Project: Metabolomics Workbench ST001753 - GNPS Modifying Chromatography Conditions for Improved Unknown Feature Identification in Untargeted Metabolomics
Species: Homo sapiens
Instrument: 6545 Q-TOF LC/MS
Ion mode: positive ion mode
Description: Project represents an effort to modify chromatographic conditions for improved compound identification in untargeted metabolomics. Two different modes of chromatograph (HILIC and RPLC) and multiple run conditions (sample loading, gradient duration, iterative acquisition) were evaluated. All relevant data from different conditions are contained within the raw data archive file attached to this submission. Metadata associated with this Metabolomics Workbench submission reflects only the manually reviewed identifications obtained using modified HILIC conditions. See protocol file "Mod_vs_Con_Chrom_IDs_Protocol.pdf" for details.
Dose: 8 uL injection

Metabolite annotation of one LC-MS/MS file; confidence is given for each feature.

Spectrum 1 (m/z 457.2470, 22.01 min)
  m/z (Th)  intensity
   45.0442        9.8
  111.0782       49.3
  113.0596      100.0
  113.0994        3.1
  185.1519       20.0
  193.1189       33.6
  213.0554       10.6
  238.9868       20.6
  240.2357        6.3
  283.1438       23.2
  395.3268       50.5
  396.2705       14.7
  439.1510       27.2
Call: Not annotated.

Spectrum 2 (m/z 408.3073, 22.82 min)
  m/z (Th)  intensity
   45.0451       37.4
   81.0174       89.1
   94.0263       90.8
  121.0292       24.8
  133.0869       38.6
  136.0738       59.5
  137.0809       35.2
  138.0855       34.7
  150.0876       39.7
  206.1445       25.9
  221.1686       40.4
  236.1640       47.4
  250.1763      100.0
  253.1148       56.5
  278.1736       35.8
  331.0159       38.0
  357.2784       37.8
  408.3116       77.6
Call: Unknown.

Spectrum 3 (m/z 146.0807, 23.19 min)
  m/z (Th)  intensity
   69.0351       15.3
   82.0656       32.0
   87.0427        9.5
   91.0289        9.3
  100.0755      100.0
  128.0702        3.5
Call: Ion C6H12NO3+, likely [M+H]+ of C6H11NO3; structure open. (p = 0.97).
Structure candidates for C6H11NO3 [M+H]+, most likely first: CN1CC(O)CC1C(=O)O 0.23; O=C(O)C1CCC(O)CN1 0.09; something else 0.68
Assigned peaks: 100.0755 C5H10NO+; 82.0656 C5H8N+

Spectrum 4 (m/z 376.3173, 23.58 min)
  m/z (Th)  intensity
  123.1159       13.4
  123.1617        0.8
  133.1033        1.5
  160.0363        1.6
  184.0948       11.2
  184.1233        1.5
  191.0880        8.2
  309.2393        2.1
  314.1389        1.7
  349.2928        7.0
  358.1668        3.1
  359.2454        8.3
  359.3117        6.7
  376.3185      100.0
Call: No confident match or formula.

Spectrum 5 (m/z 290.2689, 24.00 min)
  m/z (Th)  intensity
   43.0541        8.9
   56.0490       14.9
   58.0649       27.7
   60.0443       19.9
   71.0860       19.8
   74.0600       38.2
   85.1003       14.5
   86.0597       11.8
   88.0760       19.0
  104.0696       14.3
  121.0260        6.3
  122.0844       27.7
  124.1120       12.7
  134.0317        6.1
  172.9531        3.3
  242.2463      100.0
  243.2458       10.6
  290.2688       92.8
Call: Ion formula C16H36NO3+; adduct and structure open. (p = 0.99).
Assigned peaks: 290.2688 C16H36NO3+ (precursor); 242.2463 C15H32NO+; 124.1120 C8H14N+; 104.0696 C4H10NO2+; 88.0760 C4H10NO+; 86.0597 C4H8NO+; 85.1003 C6H13+; 74.0600 C3H8NO+; 71.0860 C5H11+; 60.0443 C2H6NO+; 58.0649 C3H8N+; 56.0490 C3H6N+; 43.0541 C3H7+
